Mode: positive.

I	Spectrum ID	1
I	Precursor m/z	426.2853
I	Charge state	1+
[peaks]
* 81.070 (0.685) C6H9+
* 95.086 (0.893) C7H11+
* 107.086 (0.497) C8H11+
* 109.101 (0.896) C8H13+
* 119.086 (0.500) C9H11+
* 121.101 (0.584) C9H13+
* 123.117 (1.000) C9H15+
* 135.117 (0.449) C10H15+
* 137.133 (0.985) C10H17+
* 147.117 (0.339) C11H15+
* 177.164 (0.366) C13H21+
* 287.237 (0.535) C20H31O+
* 305.248 (0.892) C20H33O2+
* 391.248 (0.551) C23H35O5+ loss of H2O + NH3
Result: Likely formula C23H36O6 ([M+NH4]+, ion C23H40NO6+). Class: Prenol lipids. Confidence 0.97. Retention 282 s.

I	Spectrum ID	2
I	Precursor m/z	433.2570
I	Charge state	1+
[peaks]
* 81.070 (0.040) C6H9+
* 93.070 (0.030) C7H9+
* 95.086 (0.044) C7H11+
* 109.101 (0.022) C8H13+
* 121.101 (0.041) C9H13+
* 127.000 (0.205) C3H4NaO4+
* 127.112 (0.024) C8H15O+
* 329.245 (0.551) C20H34NaO2+
* 347.256 (0.043) C20H36NaO3+ loss of C3H2O3
* 361.311 (0.067)
* 371.254 (0.042)
* 379.321 (0.060)
* 389.266 (0.059) C22H38NaO4+ loss of CO2
* 433.256 (1.000) C23H38NaO6+ precursor
Result: Likely formula C23H38O6 ([M+Na]+, ion C23H38NaO6+). Class: Prenol lipids. Confidence 0.95. Retention 282 s.

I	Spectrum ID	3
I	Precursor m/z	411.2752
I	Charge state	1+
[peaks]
* 81.070 (0.914) C6H9+
* 93.070 (0.583) C7H9+
* 95.086 (0.997) C7H11+
* 105.070 (0.413) C8H9+
* 107.086 (0.711) C8H11+
* 109.101 (0.859) C8H13+
* 119.086 (0.377) C9H11+
* 121.101 (0.790) C9H13+
* 123.117 (0.699) C9H15+
* 133.101 (0.350) C10H13+
* 135.117 (0.688) C10H15+
* 137.132 (0.419) C10H17+
* 147.117 (0.441) C11H15+
* 149.133 (1.000) C11H17+
Result: The ion is C23H39O6+. Class: Prenol lipids. Another ion of the same compound would help confirm this. Confidence 0.98. Retention 283 s.

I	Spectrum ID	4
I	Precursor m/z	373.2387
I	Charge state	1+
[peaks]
* 81.070 (0.852) C6H9+
* 93.070 (0.435) C7H9+
* 95.086 (1.000) C7H11+
* 105.070 (0.308) C8H9+
* 107.086 (0.555) C8H11+
* 109.101 (0.854) C8H13+
* 119.086 (0.541) C9H11+
* 121.101 (0.600) C9H13+
* 123.117 (0.774) C9H15+
* 133.101 (0.250) C10H13+
* 135.117 (0.412) C10H15+
* 137.133 (0.707) C10H17+
* 147.117 (0.390) C11H15+
* 305.248 (0.289)
Result: The ion is C23H33O4+. Confidence 0.91. Retention 283 s.

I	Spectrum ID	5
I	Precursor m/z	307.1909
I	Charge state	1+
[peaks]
* 81.070 (0.541) C6H9+
* 93.070 (0.261) C7H9+
* 95.086 (0.409) C7H11+
* 105.070 (0.674) C8H9+
* 107.086 (0.294) C8H11+
* 109.101 (0.538) C8H13+
* 119.086 (1.000) C9H11+
* 121.101 (0.504) C9H13+
* 133.101 (0.385) C10H13+
* 135.117 (0.225) C10H15+
* 147.117 (0.772) C11H15+
* 149.133 (0.152) C11H17+
* 161.133 (0.195) C12H17+
* 203.180 (0.589) C15H23+
Result: The ion is C18H27O4+. Confidence 0.99. Retention 285 s.

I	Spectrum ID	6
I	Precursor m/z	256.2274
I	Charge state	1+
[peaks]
* 81.070 (0.036)
* 95.086 (0.090) C7H11+
* 107.086 (0.048) C8H11+
* 109.101 (0.056) C8H13+
* 119.086 (0.058) C9H11+
* 133.101 (0.098) C10H13+
* 147.117 (0.097)
* 161.133 (0.049) C12H17+ loss of C3H13NO2
* 163.148 (0.093) C12H19+ loss of C3H11NO2
* 175.148 (0.161) C13H19+ loss of C2H11NO2
* 177.164 (0.063) C13H21+ loss of C2H9NO2
* 203.180 (0.601) C15H23+ loss of 2 H2O + NH3
* 221.190 (1.000) C15H25O+ loss of H2O + NH3
* 256.228 (0.036) C15H30NO2+ precursor
Result: The ion is C15H30NO2+. Confidence 1.00. Retention 286 s.

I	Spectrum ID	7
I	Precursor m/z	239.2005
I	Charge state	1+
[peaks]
* 81.070 (0.331) C6H9+
* 95.086 (0.489) C7H11+
* 107.086 (0.406) C8H11+
* 109.101 (0.549) C8H13+
* 119.086 (0.243) C9H11+
* 121.101 (0.276) C9H13+
* 123.117 (0.184) C9H15+
* 125.096 (0.812) C8H13O+
* 133.101 (0.271)
* 147.117 (0.314)
* 161.133 (0.252) C12H17+ loss of C3H10O2
* 191.180 (0.597) C14H23+ loss of CH4O2
* 203.180 (1.000) C15H23+ loss of 2 H2O
* 221.190 (0.400) C15H25O+ loss of H2O
Result: Likely formula C15H26O2 ([M+H]+, ion C15H27O2+). Confidence 0.74. Retention 286 s.

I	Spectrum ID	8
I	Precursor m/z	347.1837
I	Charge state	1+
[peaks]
* 80.948 (0.030)
* 81.070 (0.035)
* 95.086 (0.039)
* 109.101 (0.036)
* 119.086 (0.033)
* 121.101 (0.036)
* 127.000 (1.000) C3H4NaO4+
* 137.132 (0.037)
* 243.172 (0.451) C15H24NaO+
* 285.182 (0.051)
* 303.193 (0.041) C17H28NaO3+ loss of CO2
* 347.184 (0.907) C18H28NaO5+ precursor
Result: Likely formula C18H28O5 ([M+Na]+, ion C18H28NaO5+). Confidence 0.96. Retention 286 s.
Possible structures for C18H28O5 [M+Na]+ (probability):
- CC1CCC(O)(C(C)C)C2C=C(COC(=O)CC(=O)O)CCC12 (0.17)
- CC1CCC(C(C)(C)O)C2C=C(COC(=O)CC(=O)O)CCC12 (0.07)
- not listed (0.76)

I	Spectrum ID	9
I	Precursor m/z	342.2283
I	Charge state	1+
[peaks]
* 81.070 (0.303) C6H9+
* 93.070 (0.117) C7H9+
* 95.086 (0.276) C7H11+
* 105.070 (0.393) C8H9+
* 107.086 (0.197) C8H11+
* 109.101 (0.430) C8H13+
* 119.086 (0.728) C9H11+
* 121.101 (0.248) C9H13+
* 133.101 (0.260) C10H13+
* 135.117 (0.125) C10H15+
* 147.117 (0.468) C11H15+
* 149.133 (0.150) C11H17+
* 161.133 (0.131) C12H17+
* 203.180 (1.000) C15H23+
Result: Likely formula C18H28O5 ([M+NH4]+, ion C18H32NO5+). Class: Prenol lipids. Confidence 1.00. Retention 286 s.
Possible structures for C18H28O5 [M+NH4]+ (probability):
- CC1CCC(O)(C(C)C)C2C=C(COC(=O)CC(=O)O)CCC12 (0.17)
- CC1CCC(C(C)(C)O)C2C=C(COC(=O)CC(=O)O)CCC12 (0.07)
- not listed (0.76)

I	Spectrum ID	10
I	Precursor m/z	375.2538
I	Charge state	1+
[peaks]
* 81.070 (0.670) C6H9+
* 95.086 (0.524) C7H11+
* 107.086 (0.632) C8H11+
* 109.101 (1.000) C8H13+
* 119.086 (0.680) C9H11+
* 121.101 (0.705) C9H13+
* 147.117 (0.569) C11H15+
* 149.133 (0.543) C11H17+
* 159.117 (0.502) C12H15+
* 161.133 (0.741) C12H17+
* 189.164 (0.478) C14H21+
* 215.180 (0.643) C16H23+
* 217.195 (0.617) C16H25+
* 271.242 (0.865) C20H31+
Result: The ion is C23H35O4+. Confidence 1.00. Retention 288 s.

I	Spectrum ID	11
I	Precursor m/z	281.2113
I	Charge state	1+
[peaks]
* 95.086 (0.238) C7H11+
* 107.086 (0.197) C8H11+
* 109.101 (0.277) C8H13+
* 113.096 (0.481) C7H13O+
* 121.101 (0.186) C9H13+
* 123.081 (0.240) C8H11O+
* 123.117 (0.153) C9H15+
* 125.060 (0.142) C7H9O2+
* 133.101 (0.100) C10H13+
* 135.117 (0.100) C10H15+
* 137.096 (0.118) C9H13O+
* 137.132 (0.189) C10H17+
* 149.133 (0.167) C11H17+
* 263.201 (1.000) C17H27O2+ loss of H2O
Result: The ion is C17H29O3+. Confidence 0.99. Retention 289 s.

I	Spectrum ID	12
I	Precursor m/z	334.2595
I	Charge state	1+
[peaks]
* 81.070 (0.083) C6H9+
* 83.086 (1.000) C6H11+
* 85.101 (0.526) C6H13+
* 97.101 (0.550) C7H13+
* 99.117 (0.088) C7H15+
* 101.096 (0.056) C6H13O+
* 111.117 (0.468) C8H15+
* 115.112 (0.148) C7H15O+
* 125.133 (0.461) C9H17+
* 129.128 (0.275) C8H17O+
* 139.148 (0.164) C10H19+
* 143.143 (0.325) C9H19O+
* 157.159 (0.100) C10H21O+
* 213.222 (0.926) C14H29O+
Result: Likely formula C17H32O5 ([M+NH4]+, ion C17H36NO5+). Confidence 0.97. Retention 291 s.

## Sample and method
Organism: Eutypa lata
Acquired on: Q Exactive
Study design: Untargeted metabolomics of Eutypa lata fungal culture extracts, examining siderophore production with and without added iron. Design compares cultures grown with iron addition to those without.
Preparation in this study: Fungal culture extracts analysed by LC-MS on a Q Exactive.
Extract: culture extract
Dataset: Fungal siderophores with iron-addition
MassIVE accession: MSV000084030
